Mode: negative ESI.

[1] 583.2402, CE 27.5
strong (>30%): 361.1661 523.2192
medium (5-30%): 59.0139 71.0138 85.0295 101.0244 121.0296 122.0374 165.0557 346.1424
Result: The ion is C28H39O13-. (p = 1.00).
Fragment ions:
  523.2192 = C26H35O11-
  361.1661 = C20H25O6-
  346.1424 = C19H22O6-•
  165.0557 = C9H9O3-
  122.0374 = C7H6O2-•
  121.0296 = C7H5O2-
  101.0244 = C4H5O3-
  85.0295 = C4H5O2-
  71.0138 = C3H3O2-
  59.0139 = C2H3O2-

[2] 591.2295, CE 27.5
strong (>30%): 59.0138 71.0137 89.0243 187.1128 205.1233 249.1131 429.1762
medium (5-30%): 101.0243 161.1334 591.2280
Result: The ion is C26H39O15-. (p = 0.99).
Fragment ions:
  591.2280 = C26H39O15- (precursor)
  429.1762 = C20H29O10-
  249.1131 = C14H17O4-
  205.1233 = C13H17O2-
  187.1128 = C13H15O-
  161.1334 = C12H17-
  101.0243 = C4H5O3-
  89.0243 = C3H5O3-
  71.0137 = C3H3O2-
  59.0138 = C2H3O2-

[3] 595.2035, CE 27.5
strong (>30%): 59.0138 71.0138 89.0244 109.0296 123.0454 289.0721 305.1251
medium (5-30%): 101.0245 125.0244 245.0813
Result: The ion is C28H35O14-. (p = 0.99).
Fragment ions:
  305.1251 = C13H21O8-
  289.0721 = C15H13O6-
  125.0244 = C6H5O3-
  123.0454 = C7H7O2-
  109.0296 = C6H5O2-
  101.0245 = C4H5O3-
  89.0244 = C3H5O3-
  71.0138 = C3H3O2-
  59.0138 = C2H3O2-

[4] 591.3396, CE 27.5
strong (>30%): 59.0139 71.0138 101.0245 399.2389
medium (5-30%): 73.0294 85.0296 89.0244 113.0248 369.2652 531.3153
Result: The ion is C29H51O12-. (p = 1.00).
Fragment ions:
  399.2389 = C21H35O7-
  369.2652 = C21H37O5-
  113.0248 = C5H5O3-
  101.0245 = C4H5O3-
  89.0244 = C3H5O3-
  85.0296 = C4H5O2-
  73.0294 = C3H5O2-
  71.0138 = C3H3O2-
  59.0139 = C2H3O2-

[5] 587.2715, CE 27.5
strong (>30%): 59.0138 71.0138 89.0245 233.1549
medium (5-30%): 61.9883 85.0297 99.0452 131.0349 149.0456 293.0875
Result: The ion is C28H43O13-. (p = 0.98).
Fragment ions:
  293.0875 = C11H17O9-
  233.1549 = C15H21O2-
  149.0456 = C5H9O5-
  131.0349 = C5H7O4-
  99.0452 = C5H7O2-
  89.0245 = C3H5O3-
  85.0297 = C4H5O2-
  71.0138 = C3H3O2-
  59.0138 = C2H3O2-

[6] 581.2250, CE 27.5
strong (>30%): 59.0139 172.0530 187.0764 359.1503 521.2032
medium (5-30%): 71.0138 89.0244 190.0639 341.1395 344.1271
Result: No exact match. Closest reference: Isolariciresinol 9'-O-glucoside, COc1cc(C2c3cc(O)c(OC)cc3CC(CO)C2COC2OC(CO)C(O)C(O)C2O)ccc1O ([M+HCOO]- 567.2083), shifted by +14.0157 (+CH2). So [M+HCOO]- of C27H36O11. The scaffold is a hypothesis.
Fragment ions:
  521.2032 = C26H33O11-
  359.1503 = C20H23O6-
  344.1271 = C19H20O6-•
  190.0639 = C11H10O3-•
  187.0764 = C12H11O2-
  172.0530 = C11H8O2-•
  89.0244 = C3H5O3-
  71.0138 = C3H3O2-
  59.0139 = C2H3O2-

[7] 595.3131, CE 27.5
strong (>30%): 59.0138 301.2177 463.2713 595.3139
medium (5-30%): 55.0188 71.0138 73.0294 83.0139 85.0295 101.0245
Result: Ion C31H47O11-, likely [M-H]- of C31H48O11; structure open. Class: Prenol lipids. (p = 0.97).
Possible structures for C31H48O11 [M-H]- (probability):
  12% CC1=C(CCc2ccoc2)C2(C)CCC(OC3OC(CO)C(O)C(O)C3OC3OCC(O)C(O)C3O)C(C)(C)C2CC1
  4% C=C1CC23CCC4C(C)(C(=O)OC5OC(COC6OCC(O)(CO)C6O)C(O)C(O)C5O)CCCC4(C)C2CCC1C3 (in silico)
  84% something else
Fragment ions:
  595.3139 = C31H47O11- (precursor)
  463.2713 = C26H39O7-
  301.2177 = C20H29O2-
  101.0245 = C4H5O3-
  85.0295 = C4H5O2-
  83.0139 = C4H3O2-
  73.0294 = C3H5O2-
  71.0138 = C3H3O2-
  59.0138 = C2H3O2-
  55.0188 = C3H3O-

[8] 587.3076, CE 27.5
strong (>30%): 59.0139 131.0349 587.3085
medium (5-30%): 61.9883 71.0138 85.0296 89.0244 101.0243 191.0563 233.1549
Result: The ion is C29H47O12-. (p = 0.98).
Fragment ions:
  587.3085 = C29H47O12- (precursor)
  233.1549 = C15H21O2-
  191.0563 = C7H11O6-
  131.0349 = C5H7O4-
  101.0243 = C4H5O3-
  89.0244 = C3H5O3-
  85.0296 = C4H5O2-
  71.0138 = C3H3O2-
  59.0139 = C2H3O2-

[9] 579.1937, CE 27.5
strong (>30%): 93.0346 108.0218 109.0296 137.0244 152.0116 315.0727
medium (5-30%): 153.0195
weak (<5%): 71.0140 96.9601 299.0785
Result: Precursor ion composition C24H35O16-; no structure assigned.
Fragment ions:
  315.0727 = C13H15O9-
  153.0195 = C7H5O4-
  152.0116 = C7H4O4-•
  137.0244 = C7H5O3-
  109.0296 = C6H5O2-
  108.0218 = C6H4O2-•
  93.0346 = C6H5O-

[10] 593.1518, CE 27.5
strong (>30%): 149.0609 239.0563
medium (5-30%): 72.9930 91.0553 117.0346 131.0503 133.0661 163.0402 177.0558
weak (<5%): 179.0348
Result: The ion is C27H29O15-. (p = 0.99).
Fragment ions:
  239.0563 = C11H11O6-
  179.0348 = C9H7O4-
  177.0558 = C10H9O3-
  163.0402 = C9H7O3-
  149.0609 = C9H9O2-
  133.0661 = C9H9O-
  131.0503 = C9H7O-
  117.0346 = C8H5O-
  91.0553 = C7H7-
  72.9930 = C2HO3-

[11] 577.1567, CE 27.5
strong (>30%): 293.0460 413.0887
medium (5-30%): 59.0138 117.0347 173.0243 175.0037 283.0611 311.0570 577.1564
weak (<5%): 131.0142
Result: Vitexin-2''-O-rhamnoside, CC1OC(OC2C(c3c(O)cc(O)c4c(=O)cc(-c5ccc(O)cc5)oc34)OC(CO)C(O)C2O)C(O)C(O)C1O or a close isomer (C27H30O14, [M-H]-). (p = 0.99).
Possible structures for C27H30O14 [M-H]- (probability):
  49% Vitexin-2''-O-rhamnoside, CC1OC(OC2C(c3c(O)cc(O)c4c(=O)cc(-c5ccc(O)cc5)oc34)OC(CO)C(O)C2O)C(O)C(O)C1O
  3% CC1OC(Oc2ccccc2-c2cc(=O)c3c(O)cc(O)c(C4OC(CO)C(O)C(O)C4O)c3o2)C(O)C(O)C1O
  48% something else
Fragment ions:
  577.1564 = C27H29O14- (precursor)
  413.0887 = C21H17O9-
  311.0570 = C17H11O6-
  293.0460 = C17H9O5-
  283.0611 = C16H11O5-
  117.0347 = C8H5O-
  59.0138 = C2H3O2-

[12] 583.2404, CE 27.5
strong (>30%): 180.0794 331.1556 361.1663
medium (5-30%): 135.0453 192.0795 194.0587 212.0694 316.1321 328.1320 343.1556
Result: Ion C28H39O13-, likely [M+CH3COO]- of C26H36O11; structure open. (p = 0.92).
Fragment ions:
  361.1663 = C20H25O6-
  343.1556 = C20H23O5-
  331.1556 = C19H23O5-
  328.1320 = C19H20O5-•
  180.0794 = C10H12O3-•
  135.0453 = C8H7O2-

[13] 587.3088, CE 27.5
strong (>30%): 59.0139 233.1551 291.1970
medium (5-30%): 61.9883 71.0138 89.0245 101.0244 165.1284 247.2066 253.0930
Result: The ion is C29H47O12-. (p = 0.95).
Fragment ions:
  291.1970 = C18H27O3-
  253.0930 = C9H17O8-
  247.2066 = C17H27O-
  233.1551 = C15H21O2-
  165.1284 = C11H17O-
  101.0244 = C4H5O3-
  89.0245 = C3H5O3-
  71.0138 = C3H3O2-
  59.0139 = C2H3O2-

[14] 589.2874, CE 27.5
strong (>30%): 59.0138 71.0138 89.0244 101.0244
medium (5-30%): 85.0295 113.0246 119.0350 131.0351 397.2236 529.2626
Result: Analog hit: 2-(4-Methoxyphenyl)ethyl 6-O-alpha-L-arabinopyranosyl-beta-D-glucopyranoside | COc1ccc(CCOC2OC(COC3OCC(O)C(O)C3O)C(O)C(O)C2O)cc1 | [M+CH3COO]- | delta +84.0939 | +C6H12. That gives C26H42O11 ([M+CH3COO]-). Treat the relationship as a lead only.
Fragment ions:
  131.0351 = C5H7O4-
  119.0350 = C4H7O4-
  113.0246 = C5H5O3-
  101.0244 = C4H5O3-
  89.0244 = C3H5O3-
  71.0138 = C3H3O2-
  59.0138 = C2H3O2-

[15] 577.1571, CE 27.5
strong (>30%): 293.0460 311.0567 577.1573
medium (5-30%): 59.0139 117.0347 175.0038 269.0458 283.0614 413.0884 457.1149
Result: Vitexin-2''-O-rhamnoside, CC1OC(OC2C(c3c(O)cc(O)c4c(=O)cc(-c5ccc(O)cc5)oc34)OC(CO)C(O)C2O)C(O)C(O)C1O or a close isomer (C27H30O14, [M-H]-). (p = 0.99).
Possible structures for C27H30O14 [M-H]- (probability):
  49% Vitexin-2''-O-rhamnoside, CC1OC(OC2C(c3c(O)cc(O)c4c(=O)cc(-c5ccc(O)cc5)oc34)OC(CO)C(O)C2O)C(O)C(O)C1O
  3% CC1OC(Oc2ccccc2-c2cc(=O)c3c(O)cc(O)c(C4OC(CO)C(O)C(O)C4O)c3o2)C(O)C(O)C1O
  48% something else
Fragment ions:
  577.1573 = C27H29O14- (precursor)
  457.1149 = C23H21O10-
  413.0884 = C21H17O9-
  311.0567 = C17H11O6-
  293.0460 = C17H9O5-
  283.0614 = C16H11O5-
  269.0458 = C15H9O5-
  117.0347 = C8H5O-
  59.0139 = C2H3O2-

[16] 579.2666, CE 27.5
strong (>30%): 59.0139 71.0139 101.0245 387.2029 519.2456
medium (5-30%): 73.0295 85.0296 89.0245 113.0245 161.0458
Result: The ion is C26H43O14-. (p = 0.96).
Fragment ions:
  519.2456 = C24H39O12-
  387.2029 = C19H31O8-
  161.0458 = C6H9O5-
  113.0245 = C5H5O3-
  101.0245 = C4H5O3-
  89.0245 = C3H5O3-
  85.0296 = C4H5O2-
  73.0295 = C3H5O2-
  71.0139 = C3H3O2-
  59.0139 = C2H3O2-

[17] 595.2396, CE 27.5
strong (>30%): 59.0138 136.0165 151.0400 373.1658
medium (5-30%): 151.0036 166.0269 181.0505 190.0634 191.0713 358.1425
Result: Ion C29H39O13-, likely [M+CH3COO]- of C27H36O11; structure open. (p = 0.84).
Fragment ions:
  373.1658 = C21H25O6-
  191.0713 = C11H11O3-
  181.0505 = C9H9O4-
  166.0269 = C8H6O4-•
  151.0400 = C8H7O3-
  136.0165 = C7H4O3-•
  59.0138 = C2H3O2-

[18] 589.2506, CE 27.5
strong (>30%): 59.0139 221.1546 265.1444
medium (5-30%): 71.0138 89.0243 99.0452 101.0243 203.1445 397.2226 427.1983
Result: Ion C27H41O14-, likely [M-H]- of C27H42O14; structure open. (p = 0.98).
Fragment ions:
  427.1983 = C21H31O9-
  397.2226 = C21H33O7-
  265.1444 = C15H21O4-
  221.1546 = C14H21O2-
  203.1445 = C14H19O-
  101.0243 = C4H5O3-
  99.0452 = C5H7O2-
  89.0243 = C3H5O3-
  71.0138 = C3H3O2-
  59.0139 = C2H3O2-

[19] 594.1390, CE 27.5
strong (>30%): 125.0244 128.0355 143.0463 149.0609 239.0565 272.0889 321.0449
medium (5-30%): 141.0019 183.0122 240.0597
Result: The ion is C25H28N3O12S-. Class: Carboxylic acids and derivatives. (p = 0.99).
Fragment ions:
  321.0449 = C15H13O6S-
  272.0889 = C10H14N3O6-
  239.0565 = C11H11O6-
  183.0122 = C8H7O3S-
  149.0609 = C9H9O2-
  143.0463 = C5H7N2O3-
  141.0019 = C6H5O2S-
  128.0355 = C5H6NO3-
  125.0244 = C6H5O3-

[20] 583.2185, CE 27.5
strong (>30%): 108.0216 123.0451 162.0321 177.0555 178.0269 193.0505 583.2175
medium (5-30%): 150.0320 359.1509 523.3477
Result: Best formula C31H36O11 as [M-H]-; not identified further.
Fragment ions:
  583.2175 = C31H35O11- (precursor)
  359.1509 = C20H23O6-
  193.0505 = C10H9O4-
  178.0269 = C9H6O4-•
  177.0555 = C10H9O3-
  162.0321 = C9H6O3-•
  150.0320 = C8H6O3-•
  123.0451 = C7H7O2-
  108.0216 = C6H4O2-•

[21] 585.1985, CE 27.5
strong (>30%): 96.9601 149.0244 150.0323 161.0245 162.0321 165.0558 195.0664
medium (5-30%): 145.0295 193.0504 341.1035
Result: The ion is C30H33O12-. Class: Furanoid lignans. (p = 0.99).
Fragment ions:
  341.1035 = C19H17O6-
  195.0664 = C10H11O4-
  193.0504 = C10H9O4-
  165.0558 = C9H9O3-
  162.0321 = C9H6O3-•
  161.0245 = C9H5O3-
  150.0323 = C8H6O3-•
  149.0244 = C8H5O3-
  145.0295 = C9H5O2-

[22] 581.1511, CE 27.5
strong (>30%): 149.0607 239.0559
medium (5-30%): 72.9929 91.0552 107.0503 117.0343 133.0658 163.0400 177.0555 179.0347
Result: The ion is C26H29O15-. (p = 0.99).
Fragment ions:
  239.0559 = C11H11O6-
  179.0347 = C9H7O4-
  177.0555 = C10H9O3-
  163.0400 = C9H7O3-
  149.0607 = C9H9O2-
  133.0658 = C9H9O-
  117.0343 = C8H5O-
  107.0503 = C7H7O-
  91.0552 = C7H7-
  72.9929 = C2HO3-

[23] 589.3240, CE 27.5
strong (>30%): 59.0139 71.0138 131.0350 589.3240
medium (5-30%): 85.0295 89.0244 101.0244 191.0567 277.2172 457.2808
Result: The ion is C29H49O12-. (p = 1.00).
Fragment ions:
  589.3240 = C29H49O12- (precursor)
  457.2808 = C24H41O8-
  277.2172 = C18H29O2-
  191.0567 = C7H11O6-
  131.0350 = C5H7O4-
  101.0244 = C4H5O3-
  89.0244 = C3H5O3-
  85.0295 = C4H5O2-
  71.0138 = C3H3O2-
  59.0139 = C2H3O2-

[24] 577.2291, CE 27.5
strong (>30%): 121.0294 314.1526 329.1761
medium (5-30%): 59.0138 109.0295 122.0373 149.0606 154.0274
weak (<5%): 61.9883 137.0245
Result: Ion formula probably C29H37O12-. (p = 0.79).
Fragment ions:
  329.1761 = C20H25O4-
  314.1526 = C19H22O4-•
  149.0606 = C9H9O2-
  137.0245 = C7H5O3-
  122.0373 = C7H6O2-•
  121.0294 = C7H5O2-
  109.0295 = C6H5O2-
  59.0138 = C2H3O2-

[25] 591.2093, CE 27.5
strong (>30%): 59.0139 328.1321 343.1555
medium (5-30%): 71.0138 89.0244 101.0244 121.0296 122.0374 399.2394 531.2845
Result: Ion C29H35O13-, likely [M-H]- of C29H36O13; structure open. Class: Lignan glycosides. (p = 0.95).
Fragment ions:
  343.1555 = C20H23O5-
  328.1321 = C19H20O5-•
  122.0374 = C7H6O2-•
  121.0296 = C7H5O2-
  101.0244 = C4H5O3-
  89.0244 = C3H5O3-
  71.0138 = C3H3O2-
  59.0139 = C2H3O2-

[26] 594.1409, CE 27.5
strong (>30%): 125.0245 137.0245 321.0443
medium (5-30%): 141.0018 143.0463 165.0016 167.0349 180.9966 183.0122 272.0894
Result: The ion is C25H28N3O12S-. Class: Carboxylic acids and derivatives. (p = 0.99).
Fragment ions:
  321.0443 = C15H13O6S-
  272.0894 = C10H14N3O6-
  183.0122 = C8H7O3S-
  180.9966 = C8H5O3S-
  167.0349 = C8H7O4-
  165.0016 = C8H5O2S-
  143.0463 = C5H7N2O3-
  141.0018 = C6H5O2S-
  137.0245 = C7H5O3-
  125.0245 = C6H5O3-

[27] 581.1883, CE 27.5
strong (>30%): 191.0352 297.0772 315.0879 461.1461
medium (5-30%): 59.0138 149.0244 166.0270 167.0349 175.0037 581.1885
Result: Ion C27H33O14-, likely [M-H]- of C27H34O14; structure open. (p = 1.00).
Fragment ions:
  581.1885 = C27H33O14- (precursor)
  461.1461 = C23H25O10-
  315.0879 = C17H15O6-
  297.0772 = C17H13O5-
  191.0352 = C10H7O4-
  167.0349 = C8H7O4-
  166.0270 = C8H6O4-•
  149.0244 = C8H5O3-
  59.0138 = C2H3O2-

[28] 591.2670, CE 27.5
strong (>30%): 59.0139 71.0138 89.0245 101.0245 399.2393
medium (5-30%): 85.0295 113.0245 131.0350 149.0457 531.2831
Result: Ion C27H43O14-, likely [M-H]- of C27H44O14; structure open. (p = 0.92).
Fragment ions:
  399.2393 = C21H35O7-
  149.0457 = C5H9O5-
  131.0350 = C5H7O4-
  113.0245 = C5H5O3-
  101.0245 = C4H5O3-
  89.0245 = C3H5O3-
  85.0295 = C4H5O2-
  71.0138 = C3H3O2-
  59.0139 = C2H3O2-

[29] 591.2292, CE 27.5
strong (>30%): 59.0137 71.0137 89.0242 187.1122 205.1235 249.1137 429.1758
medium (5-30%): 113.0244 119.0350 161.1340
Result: Ion C26H39O15-, likely [M-H]- of C26H40O15; structure open. (p = 0.99).
Fragment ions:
  249.1137 = C14H17O4-
  205.1235 = C13H17O2-
  187.1122 = C13H15O-
  161.1340 = C12H17-
  119.0350 = C4H7O4-
  113.0244 = C5H5O3-
  89.0242 = C3H5O3-
  71.0137 = C3H3O2-
  59.0137 = C2H3O2-

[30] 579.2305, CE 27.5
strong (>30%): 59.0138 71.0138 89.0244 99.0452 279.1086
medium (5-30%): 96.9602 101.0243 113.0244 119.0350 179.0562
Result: Ion C25H39O15-, likely [M-H]- of C25H40O15; structure open. (p = 0.91).
Fragment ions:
  279.1086 = C11H19O8-
  179.0562 = C6H11O6-
  119.0350 = C4H7O4-
  113.0244 = C5H5O3-
  101.0243 = C4H5O3-
  99.0452 = C5H7O2-
  89.0244 = C3H5O3-
  71.0138 = C3H3O2-
  59.0138 = C2H3O2-

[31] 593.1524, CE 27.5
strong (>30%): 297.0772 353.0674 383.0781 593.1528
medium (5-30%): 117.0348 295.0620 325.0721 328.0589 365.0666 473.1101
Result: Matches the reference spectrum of Vicenin 2. Formula C27H30O15, ion [M-H]-, structure O=c1cc(-c2ccc(O)cc2)oc2c(C3OC(CO)C(O)C(O)C3O)c(O)c(C3OC(CO)C(O)C(O)C3O)c(O)c12. (Flavonoids).
Fragment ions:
  593.1528 = C27H29O15- (precursor)
  473.1101 = C23H21O11-
  383.0781 = C20H15O8-
  365.0666 = C20H13O7-
  353.0674 = C19H13O7-
  325.0721 = C18H13O6-
  297.0772 = C17H13O5-
  295.0620 = C17H11O5-
  117.0348 = C8H5O-

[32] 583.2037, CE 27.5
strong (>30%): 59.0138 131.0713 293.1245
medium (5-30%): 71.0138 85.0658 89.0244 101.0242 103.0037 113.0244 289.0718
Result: Ion C27H35O14-, likely [M-H]- of C27H36O14; structure open. (p = 0.83).
Fragment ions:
  293.1245 = C12H21O8-
  289.0718 = C15H13O6-
  131.0713 = C6H11O3-
  113.0244 = C5H5O3-
  103.0037 = C3H3O4-
  101.0242 = C4H5O3-
  89.0244 = C3H5O3-
  85.0658 = C5H9O-
  71.0138 = C3H3O2-
  59.0138 = C2H3O2-

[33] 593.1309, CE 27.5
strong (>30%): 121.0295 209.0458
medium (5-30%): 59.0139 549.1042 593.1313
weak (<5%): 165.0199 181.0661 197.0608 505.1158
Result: Ion C30H25O13-, likely [M-H]- of C30H26O13; structure open. (p = 0.93).
Possible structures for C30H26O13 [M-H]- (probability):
  29% O=C(O)c1ccc(C(=O)OCCOC(=O)c2ccc(C(=O)OCCOC(=O)c3ccc(C(=O)OCCO)cc3)cc2)cc1
  71% something else
Fragment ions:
  593.1313 = C30H25O13- (precursor)
  549.1042 = C28H21O12-
  209.0458 = C10H9O5-
  121.0295 = C7H5O2-
  59.0139 = C2H3O2-

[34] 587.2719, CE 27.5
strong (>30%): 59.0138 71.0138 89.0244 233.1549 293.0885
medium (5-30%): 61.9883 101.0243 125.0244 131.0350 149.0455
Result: The ion is C28H43O13-. (p = 0.98).
Fragment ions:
  293.0885 = C11H17O9-
  233.1549 = C15H21O2-
  149.0455 = C5H9O5-
  131.0350 = C5H7O4-
  125.0244 = C6H5O3-
  101.0243 = C4H5O3-
  89.0244 = C3H5O3-
  71.0138 = C3H3O2-
  59.0138 = C2H3O2-

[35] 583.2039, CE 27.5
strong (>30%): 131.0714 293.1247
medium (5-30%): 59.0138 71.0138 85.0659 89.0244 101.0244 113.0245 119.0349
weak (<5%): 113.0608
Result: Ion C27H35O14-, likely [M-H]- of C27H36O14; structure open. (p = 0.85).
Fragment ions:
  293.1247 = C12H21O8-
  131.0714 = C6H11O3-
  119.0349 = C4H7O4-
  113.0608 = C6H9O2-
  113.0245 = C5H5O3-
  101.0244 = C4H5O3-
  89.0244 = C3H5O3-
  85.0659 = C5H9O-
  71.0138 = C3H3O2-
  59.0138 = C2H3O2-

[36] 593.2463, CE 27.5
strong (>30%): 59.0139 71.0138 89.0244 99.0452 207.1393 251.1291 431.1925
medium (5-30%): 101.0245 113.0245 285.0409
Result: Ion C26H41O15-, likely [M-H]- of C26H42O15; structure open. (p = 0.97).
Fragment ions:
  431.1925 = C20H31O10-
  285.0409 = C15H9O6-
  251.1291 = C14H19O4-
  207.1393 = C13H19O2-
  113.0245 = C5H5O3-
  101.0245 = C4H5O3-
  99.0452 = C5H7O2-
  89.0244 = C3H5O3-
  71.0138 = C3H3O2-
  59.0139 = C2H3O2-

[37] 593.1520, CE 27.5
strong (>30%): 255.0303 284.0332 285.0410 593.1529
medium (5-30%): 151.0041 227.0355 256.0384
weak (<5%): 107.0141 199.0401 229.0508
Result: Neutral formula C27H30O15 ([M-H]-); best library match kaempferol-3-O-rutinoside, SMILES CC1OC(OCC2OC(Oc3c(-c4ccc(O)cc4)oc4cc(O)cc(O)c4c3=O)C(O)C(O)C2O)C(O)C(O)C1O. Alternative with the same formula: Veronicastroside (CC1OC(OC2C(Oc3cc(O)c4c(=O)cc(-c5ccc(O)c(O)c5)oc4c3)OC(CO)C(O)C2O)C(O)C(O)C1O). Belongs to Flavonoids. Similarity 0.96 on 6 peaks.
Fragment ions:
  593.1529 = C27H29O15- (precursor)
  285.0410 = C15H9O6-
  284.0332 = C15H8O6-•
  229.0508 = C13H9O4-
  227.0355 = C13H7O4-

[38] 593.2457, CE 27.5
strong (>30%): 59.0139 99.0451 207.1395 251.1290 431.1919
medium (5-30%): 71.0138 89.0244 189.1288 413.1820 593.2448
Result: Ion C26H41O15-, likely [M-H]- of C26H42O15; structure open. (p = 0.96).
Fragment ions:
  593.2448 = C26H41O15- (precursor)
  431.1919 = C20H31O10-
  413.1820 = C20H29O9-
  251.1290 = C14H19O4-
  207.1395 = C13H19O2-
  189.1288 = C13H17O-
  99.0451 = C5H7O2-
  89.0244 = C3H5O3-
  71.0138 = C3H3O2-
  59.0139 = C2H3O2-

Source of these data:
Species named by the depositors: Illicium henryi
Acquired on: Q Exactive
Dataset: Reference metabolome of Illicium henryi, several tissues, redundant spectra removed
